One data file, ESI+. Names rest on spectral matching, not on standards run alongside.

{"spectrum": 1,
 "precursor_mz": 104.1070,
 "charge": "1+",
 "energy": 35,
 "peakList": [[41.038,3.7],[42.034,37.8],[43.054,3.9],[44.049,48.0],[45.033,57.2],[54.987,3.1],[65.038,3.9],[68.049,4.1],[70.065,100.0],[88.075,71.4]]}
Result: Ion formula C5H14NO+; adduct and structure open. Class: Organonitrogen compounds. Elutes at 372 s.
Peaks:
- 42.034: C2H4N+
- 44.049: C2H6N+
- 45.033: C2H5O+
- 70.065: C4H8N+
- 88.075: C4H10NO+

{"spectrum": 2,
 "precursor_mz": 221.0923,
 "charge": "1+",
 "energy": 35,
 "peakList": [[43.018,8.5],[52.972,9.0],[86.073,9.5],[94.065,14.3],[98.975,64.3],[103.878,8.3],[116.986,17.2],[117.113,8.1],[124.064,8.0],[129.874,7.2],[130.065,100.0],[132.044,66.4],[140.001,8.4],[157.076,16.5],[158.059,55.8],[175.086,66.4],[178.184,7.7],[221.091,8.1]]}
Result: C11H13N2O3+; most likely C11H12N2O3 as [M+H]+. No structure assigned. Elutes at 378 s.
Possible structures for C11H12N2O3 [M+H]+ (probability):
- Oxindolylalanine, NC(CC1C(=O)Nc2ccccc21)C(=O)O, p=0.48
- O=C(O)C1CC2c3ccccc3NOC2N1, p=0.08
- O=C(O)C1CC2(O)c3ccccc3NC2N1, p=0.03
- other, p=0.41
Peaks:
- 43.018: C2H3O+
- 94.065: C6H8N+
- 130.065: C9H8N+
- 132.044: C8H6NO+
- 157.076: C10H9N2+
- 158.059: C10H8NO+
- 175.086: C10H11N2O+
- 221.091: precursor

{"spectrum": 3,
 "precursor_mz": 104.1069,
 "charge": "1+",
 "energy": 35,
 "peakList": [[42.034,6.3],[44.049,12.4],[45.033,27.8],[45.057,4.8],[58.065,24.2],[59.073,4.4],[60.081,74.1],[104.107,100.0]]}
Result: Level 2: Choline | C5H14NO | [M]+ | C[N+](C)(C)CCO. (Organic nitrogen compounds / Organonitrogen compounds). Elutes at 376 s.
Peaks:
- 42.034: C2H4N+
- 44.049: C2H6N+
- 45.033: C2H5O+
- 58.065: C3H8N+ dimethyliminium
- 60.081: C3H10N+ protonated trimethylamine
- 104.107: precursor

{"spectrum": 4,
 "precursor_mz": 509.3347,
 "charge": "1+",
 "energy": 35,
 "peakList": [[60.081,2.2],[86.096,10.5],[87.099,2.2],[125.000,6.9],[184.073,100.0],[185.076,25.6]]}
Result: Ion formula C24H50N2O7P+; adduct and structure open. Elutes at 373 s.
Peaks:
- 86.096: C5H12N+
- 125.000: C2H6O4P+
- 184.073: C5H15NO4P+

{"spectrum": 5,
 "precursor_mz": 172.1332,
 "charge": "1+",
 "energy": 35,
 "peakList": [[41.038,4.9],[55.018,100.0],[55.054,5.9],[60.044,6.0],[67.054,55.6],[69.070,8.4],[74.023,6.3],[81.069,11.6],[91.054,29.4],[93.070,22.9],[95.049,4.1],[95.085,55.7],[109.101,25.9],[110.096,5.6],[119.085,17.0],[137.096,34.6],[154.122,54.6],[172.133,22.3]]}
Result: Level 2: gabapentin | C9H17NO2 | [M+H]+ | NCC1(CC(=O)O)CCCCC1 Stereochemistry is not determined. Class: Organic acids and derivatives > Carboxylic acids and derivatives. Elutes at 376 s.
Peaks:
- 41.038: C3H5+
- 55.018: C3H3O+
- 55.054: C4H7+
- 67.054: C5H7+
- 69.070: C5H9+
- 81.069: C6H9+
- 91.054: C7H7+
- 93.070: C7H9+
- 95.049: C6H7O+
- 95.085: C7H11+
- 109.101: C8H13+
- 110.096: C7H12N+
- 119.085: C9H11+
- 137.096: C9H13O+
- 154.122: C9H16NO+
- 172.133: precursor

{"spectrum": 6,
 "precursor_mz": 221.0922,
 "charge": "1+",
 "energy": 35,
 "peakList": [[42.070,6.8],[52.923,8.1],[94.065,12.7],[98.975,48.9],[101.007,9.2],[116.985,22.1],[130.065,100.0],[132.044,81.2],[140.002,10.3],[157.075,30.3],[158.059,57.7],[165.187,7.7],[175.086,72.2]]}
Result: C11H13N2O3+; most likely C11H12N2O3 as [M+H]+. No structure assigned. Elutes at 371 s.
Possible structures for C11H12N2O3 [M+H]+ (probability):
- Oxindolylalanine, NC(CC1C(=O)Nc2ccccc21)C(=O)O, p=0.48
- O=C(O)C1CC2c3ccccc3NOC2N1, p=0.08
- O=C(O)C1CC2(O)c3ccccc3NC2N1, p=0.03
- other, p=0.41
Peaks:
- 94.065: C6H8N+
- 130.065: C9H8N+
- 132.044: C8H6NO+
- 157.075: C10H9N2+
- 158.059: C10H8NO+
- 175.086: C10H11N2O+

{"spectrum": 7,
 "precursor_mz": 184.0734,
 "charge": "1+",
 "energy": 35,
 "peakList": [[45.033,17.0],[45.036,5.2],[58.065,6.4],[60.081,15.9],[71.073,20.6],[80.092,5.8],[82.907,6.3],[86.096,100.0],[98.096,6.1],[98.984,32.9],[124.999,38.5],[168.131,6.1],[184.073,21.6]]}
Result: Ion formula C5H15NO4P+; adduct and structure open. Elutes at 373 s.
Peaks:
- 45.033: C2H5O+
- 58.065: C3H8N+
- 60.081: C3H10N+
- 86.096: C5H12N+
- 98.984: H4O4P+
- 124.999: C2H6O4P+
- 184.073: precursor

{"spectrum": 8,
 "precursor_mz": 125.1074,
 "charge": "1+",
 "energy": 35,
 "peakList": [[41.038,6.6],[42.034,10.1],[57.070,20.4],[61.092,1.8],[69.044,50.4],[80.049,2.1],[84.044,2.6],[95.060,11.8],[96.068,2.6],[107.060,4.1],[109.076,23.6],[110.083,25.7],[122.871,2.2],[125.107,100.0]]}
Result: Ion formula C7H13N2+; adduct and structure open. Class: Azoles. Elutes at 381 s.
Peaks:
- 41.038: C3H5+
- 42.034: C2H4N+
- 57.070: C4H9+
- 69.044: C3H5N2+
- 80.049: C5H6N+
- 95.060: C5H7N2+
- 109.076: C6H9N2+
- 125.107: precursor

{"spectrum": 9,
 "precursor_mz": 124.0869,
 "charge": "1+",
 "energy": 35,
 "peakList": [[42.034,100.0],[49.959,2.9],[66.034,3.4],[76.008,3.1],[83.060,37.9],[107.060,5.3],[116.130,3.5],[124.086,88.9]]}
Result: Ion formula C6H10N3+; adduct and structure open. Elutes at 378 s.
Peaks:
- 42.034: C2H4N+
- 83.060: C4H7N2+
- 107.060: C6H7N2+
- 124.086: precursor

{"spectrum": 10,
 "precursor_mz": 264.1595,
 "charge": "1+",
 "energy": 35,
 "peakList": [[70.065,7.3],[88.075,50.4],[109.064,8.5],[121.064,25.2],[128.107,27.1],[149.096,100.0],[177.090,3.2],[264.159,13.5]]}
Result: Ion formula C15H22NO3+; adduct and structure open. Class: Organooxygen compounds. Elutes at 382 s.
Peaks:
- 70.065: C4H8N+
- 88.075: C4H10NO+
- 109.064: C7H9O+
- 121.064: C8H9O+
- 128.107: C7H14NO+
- 149.096: C10H13O+
- 264.159: precursor

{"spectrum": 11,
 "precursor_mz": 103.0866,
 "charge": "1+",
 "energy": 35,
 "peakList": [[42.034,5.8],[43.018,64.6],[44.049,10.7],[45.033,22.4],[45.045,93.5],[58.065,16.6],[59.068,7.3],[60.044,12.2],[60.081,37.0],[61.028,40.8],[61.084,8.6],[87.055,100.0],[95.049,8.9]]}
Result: Ion formula C4H11N2O+; adduct and structure open. Elutes at 382 s.
Peaks:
- 42.034: C2H4N+
- 43.018: C2H3O+
- 44.049: C2H6N+
- 45.033: C2H5O+
- 58.065: C3H8N+
- 60.044: C2H6NO+
- 60.081: C3H10N+
- 87.055: C3H7N2O+

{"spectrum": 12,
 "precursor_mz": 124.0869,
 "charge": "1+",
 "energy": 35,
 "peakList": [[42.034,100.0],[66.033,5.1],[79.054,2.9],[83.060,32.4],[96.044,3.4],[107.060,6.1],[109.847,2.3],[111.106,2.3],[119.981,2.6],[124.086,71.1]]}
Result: Ion formula C6H10N3+; adduct and structure open. Elutes at 374 s.
Peaks:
- 42.034: C2H4N+
- 66.033: C4H4N+
- 83.060: C4H7N2+
- 107.060: C6H7N2+
- 124.086: precursor

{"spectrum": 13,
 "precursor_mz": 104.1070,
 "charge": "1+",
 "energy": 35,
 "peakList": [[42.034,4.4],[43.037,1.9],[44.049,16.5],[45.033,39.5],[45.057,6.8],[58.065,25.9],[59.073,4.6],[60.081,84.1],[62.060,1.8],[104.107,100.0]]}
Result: [M]+ of Choline (C5H14NO); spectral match. C(O)C[N+](C)(C)C A positional isomer or stereoisomer could give the same spectrum. Belongs to Organic nitrogen compounds / Organonitrogen compounds. Elutes at 381 s.
Peaks:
- 42.034: C2H4N+
- 44.049: C2H6N+
- 45.033: C2H5O+
- 58.065: C3H8N+ dimethyliminium
- 60.081: C3H10N+ protonated trimethylamine
- 104.107: precursor

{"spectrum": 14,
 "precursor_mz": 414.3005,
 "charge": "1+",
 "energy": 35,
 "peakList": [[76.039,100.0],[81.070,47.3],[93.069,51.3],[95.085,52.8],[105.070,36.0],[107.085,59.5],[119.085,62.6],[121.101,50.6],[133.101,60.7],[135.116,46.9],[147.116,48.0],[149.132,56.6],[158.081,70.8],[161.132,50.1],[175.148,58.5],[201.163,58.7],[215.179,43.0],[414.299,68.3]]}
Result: [M+H-2H2O]+ of Glycoursodeoxycholic acid (C26H43NO5); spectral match. CC12CCC3C(C(O)CC4CC(O)CCC43C)C1CCC2C(C)CCC(=O)NCC(=O)O. Class: Steroids and steroid derivatives. Elutes at 379 s.
Peaks:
- 76.039: C2H6NO2+
- 81.070: C6H9+
- 93.069: C7H9+
- 95.085: C7H11+
- 105.070: C8H9+
- 107.085: C8H11+
- 119.085: C9H11+
- 121.101: C9H13+
- 133.101: C10H13+
- 135.116: C10H15+
- 147.116: C11H15+
- 149.132: C11H17+
- 158.081: C7H12NO3+ (*C(C)CCC(=O)NCC(=O)O)
- 161.132: C12H17+
- 175.148: C13H19+
- 201.163: C15H21+
- 215.179: C16H23+
- 414.299: precursor

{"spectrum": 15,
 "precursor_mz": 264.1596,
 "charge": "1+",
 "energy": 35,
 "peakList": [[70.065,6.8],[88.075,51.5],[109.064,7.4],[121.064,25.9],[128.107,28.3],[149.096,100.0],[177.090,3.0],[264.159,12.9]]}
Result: C15H22NO3+; most likely C15H21NO3 as [M+H]+. No structure assigned. Class: Organooxygen compounds. Elutes at 375 s.
Possible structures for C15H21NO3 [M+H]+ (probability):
- 1-(4-methoxyphenyl)-2-methyl-2-morpholin-4-ylpropan-1-one, COc1ccc(C(=O)C(C)(C)N2CCOCC2)cc1, p=0.49
- 1-(3-methoxyphenyl)-2-methyl-2-morpholin-4-ylpropan-1-one, COc1cccc(C(=O)C(C)(C)N2CCOCC2)c1, p=0.26
- other, p=0.25
Peaks:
- 70.065: C4H8N+
- 88.075: C4H10NO+
- 109.064: C7H9O+
- 121.064: C8H9O+
- 128.107: C7H14NO+
- 149.096: C10H13O+
- 264.159: precursor

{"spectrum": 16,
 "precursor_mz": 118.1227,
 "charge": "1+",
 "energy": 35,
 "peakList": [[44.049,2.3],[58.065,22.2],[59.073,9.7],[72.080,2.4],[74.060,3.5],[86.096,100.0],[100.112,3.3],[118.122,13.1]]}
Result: Ion formula C6H16NO+; adduct and structure open. Elutes at 374 s.
Peaks:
- 58.065: C3H8N+
- 86.096: C5H12N+
- 118.122: precursor

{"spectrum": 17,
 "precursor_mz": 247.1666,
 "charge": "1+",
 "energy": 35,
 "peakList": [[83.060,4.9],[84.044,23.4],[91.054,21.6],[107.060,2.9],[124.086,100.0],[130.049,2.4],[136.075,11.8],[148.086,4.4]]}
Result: Ion formula C12H19N6+; adduct and structure open. This ion alone may not settle the call. Elutes at 372 s.
Peaks:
- 83.060: C4H7N2+
- 91.054: C7H7+
- 124.086: C6H10N3+
- 148.086: C8H10N3+

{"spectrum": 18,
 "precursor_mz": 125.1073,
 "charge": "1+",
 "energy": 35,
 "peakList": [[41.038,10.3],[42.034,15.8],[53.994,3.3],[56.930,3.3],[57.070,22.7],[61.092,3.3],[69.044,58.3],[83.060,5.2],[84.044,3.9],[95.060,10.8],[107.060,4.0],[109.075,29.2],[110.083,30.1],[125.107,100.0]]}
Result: Ion formula C7H13N2+; adduct and structure open. Class: Azoles. Elutes at 376 s.
Peaks:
- 41.038: C3H5+
- 42.034: C2H4N+
- 57.070: C4H9+
- 69.044: C3H5N2+
- 83.060: C4H7N2+
- 95.060: C5H7N2+
- 109.075: C6H9N2+
- 125.107: precursor

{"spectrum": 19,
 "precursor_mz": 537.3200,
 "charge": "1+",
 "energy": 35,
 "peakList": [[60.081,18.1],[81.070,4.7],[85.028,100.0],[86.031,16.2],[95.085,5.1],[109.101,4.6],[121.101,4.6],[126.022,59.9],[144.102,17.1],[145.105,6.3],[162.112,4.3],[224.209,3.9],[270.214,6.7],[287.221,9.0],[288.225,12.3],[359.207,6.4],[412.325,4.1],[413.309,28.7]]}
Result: C25H49N2O8S+; most likely C25H48N2O8S as [M+H]+. No structure assigned. Class: Fatty Acyls. Elutes at 380 s.
Possible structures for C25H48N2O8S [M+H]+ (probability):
- C[N+](C)(C)CC(CC(=O)[O-])OC(=O)CCCCCCCCCCCCCCC(=O)NCCS(=O)(=O)O (in silico), p=0.21
- other, p=0.79
Peaks:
- 60.081: C3H10N+
- 81.070: C6H9+
- 85.028: C4H5O2+
- 95.085: C7H11+
- 109.101: C8H13+
- 121.101: C9H13+
- 126.022: C2H8NO3S+
- 144.102: C7H14NO2+
- 162.112: C7H16NO3+
- 287.221: C16H31O4+

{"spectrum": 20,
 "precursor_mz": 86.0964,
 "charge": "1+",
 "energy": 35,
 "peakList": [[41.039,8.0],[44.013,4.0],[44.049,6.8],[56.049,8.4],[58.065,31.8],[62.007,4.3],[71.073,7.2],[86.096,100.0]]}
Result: Ion formula C5H12N+; adduct and structure open. Elutes at 380 s.
Peaks:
- 41.039: C3H5+
- 44.049: C2H6N+
- 56.049: C3H6N+
- 58.065: C3H8N+
- 86.096: precursor

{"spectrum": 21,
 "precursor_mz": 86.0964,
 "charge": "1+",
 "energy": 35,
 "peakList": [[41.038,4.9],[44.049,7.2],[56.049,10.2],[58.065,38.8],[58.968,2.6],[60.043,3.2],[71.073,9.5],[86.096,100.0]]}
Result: Ion formula C5H12N+; adduct and structure open. Elutes at 375 s.
Peaks:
- 41.038: C3H5+
- 44.049: C2H6N+
- 56.049: C3H6N+
- 58.065: C3H8N+
- 86.096: precursor

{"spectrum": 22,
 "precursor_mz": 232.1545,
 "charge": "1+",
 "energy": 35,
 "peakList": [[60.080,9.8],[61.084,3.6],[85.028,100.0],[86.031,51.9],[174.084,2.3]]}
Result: C11H21NO4, seen as [M+H]+: CAR 4:0. Belongs to acylcarnitine. Elutes at 376 s.
Peaks:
- 60.080: C3H10N+
- 85.028: C4H5O2+

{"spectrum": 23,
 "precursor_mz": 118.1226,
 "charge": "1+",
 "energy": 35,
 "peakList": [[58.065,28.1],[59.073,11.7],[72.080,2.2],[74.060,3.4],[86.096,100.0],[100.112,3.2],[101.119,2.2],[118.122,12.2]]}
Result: Ion formula C6H16NO+; adduct and structure open. Elutes at 379 s.
Peaks:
- 58.065: C3H8N+
- 86.096: C5H12N+
- 118.122: precursor

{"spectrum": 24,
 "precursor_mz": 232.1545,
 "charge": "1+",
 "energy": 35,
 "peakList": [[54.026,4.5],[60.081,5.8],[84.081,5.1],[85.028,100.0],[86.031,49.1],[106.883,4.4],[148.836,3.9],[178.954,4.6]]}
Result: Ion formula C11H22NO4+; adduct and structure open. Class: Fatty Acyls. Elutes at 381 s.
Peaks:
- 60.081: C3H10N+
- 84.081: C5H10N+
- 85.028: C4H5O2+

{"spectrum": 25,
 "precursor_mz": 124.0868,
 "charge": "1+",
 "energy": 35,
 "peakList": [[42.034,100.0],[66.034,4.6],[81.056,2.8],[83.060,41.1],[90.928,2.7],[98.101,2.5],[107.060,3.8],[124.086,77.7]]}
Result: Ion formula C6H10N3+; adduct and structure open. Elutes at 383 s.
Peaks:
- 42.034: C2H4N+
- 66.034: C4H4N+
- 83.060: C4H7N2+
- 124.086: precursor

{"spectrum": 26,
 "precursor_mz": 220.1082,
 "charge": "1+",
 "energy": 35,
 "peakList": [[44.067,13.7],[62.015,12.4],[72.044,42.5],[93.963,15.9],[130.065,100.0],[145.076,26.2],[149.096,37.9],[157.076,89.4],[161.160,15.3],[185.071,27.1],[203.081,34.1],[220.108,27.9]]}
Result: C11H14N3O2+; most likely C11H13N3O2 as [M+H]+. No structure assigned. Elutes at 375 s.
Peaks:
- 72.044: C3H6NO+
- 130.065: C9H8N+
- 145.076: C9H9N2+
- 149.096: C10H13O+
- 157.076: C10H9N2+
- 185.071: C11H9N2O+
- 203.081: C11H11N2O2+
- 220.108: precursor

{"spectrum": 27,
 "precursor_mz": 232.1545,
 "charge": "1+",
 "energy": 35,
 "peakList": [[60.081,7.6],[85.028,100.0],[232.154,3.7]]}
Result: Ion formula C11H22NO4+; adduct and structure open. Class: Fatty Acyls. Elutes at 374 s.
Peaks:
- 60.081: C3H10N+
- 85.028: C4H5O2+
- 232.154: precursor

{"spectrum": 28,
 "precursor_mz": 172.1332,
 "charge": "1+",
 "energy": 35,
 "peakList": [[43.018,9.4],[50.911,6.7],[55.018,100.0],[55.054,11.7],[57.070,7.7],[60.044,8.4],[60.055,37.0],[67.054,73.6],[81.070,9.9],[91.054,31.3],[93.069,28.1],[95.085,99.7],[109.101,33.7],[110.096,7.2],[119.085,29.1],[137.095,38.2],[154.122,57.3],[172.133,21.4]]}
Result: gabapentin, C9H17NO2, [M+H]+, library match (level 2). SMILES C1CCCC(CN)(CC(=O)O)C1. Compound class: Organic acids and derivatives > Carboxylic acids and derivatives. Elutes at 380 s.
Peaks:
- 55.018: C3H3O+
- 55.054: C4H7+
- 67.054: C5H7+
- 81.070: C6H9+
- 91.054: C7H7+
- 93.069: C7H9+
- 95.085: C7H11+
- 109.101: C8H13+
- 110.096: C7H12N+
- 119.085: C9H11+
- 137.095: C9H13O+
- 154.122: C9H16NO+
- 172.133: precursor

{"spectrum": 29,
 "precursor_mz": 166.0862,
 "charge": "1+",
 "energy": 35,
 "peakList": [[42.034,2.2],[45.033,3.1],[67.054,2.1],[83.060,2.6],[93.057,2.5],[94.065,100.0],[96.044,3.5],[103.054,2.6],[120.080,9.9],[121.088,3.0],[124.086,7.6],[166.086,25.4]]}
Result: Ion formula C9H12NO2+; adduct and structure open. Elutes at 377 s.
Possible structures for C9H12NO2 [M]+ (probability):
- Cc1cc[n+](C(C)C(=O)O)cc1 (in silico), p=0.05
- Cc1cccc[n+]1C(C)C(=O)O (in silico), p=0.04
- 3-(4-methylpyridin-1-ium-1-yl)propanoic acid, Cc1cc[n+](CCC(=O)O)cc1, p=0.04
- 2-(3-methylpyridin-1-ium-1-yl)propanoic acid, Cc1ccc[n+](C(C)C(=O)O)c1, p=0.04
- other, p=0.83
Peaks:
- 94.065: C6H8N+
- 120.080: C8H10N+
- 166.086: precursor

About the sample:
Source: Homo sapiens
MS platform: Thermo Orbitrap Fusion Lumos Tribrid
Study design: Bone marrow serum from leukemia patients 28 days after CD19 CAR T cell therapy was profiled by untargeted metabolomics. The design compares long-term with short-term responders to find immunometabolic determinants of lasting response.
Method: HILIC positive
Time: day 28 after CAR T infusion
Treatment: CD19 CAR T cell therapy
Material: bone marrow serum
Clinical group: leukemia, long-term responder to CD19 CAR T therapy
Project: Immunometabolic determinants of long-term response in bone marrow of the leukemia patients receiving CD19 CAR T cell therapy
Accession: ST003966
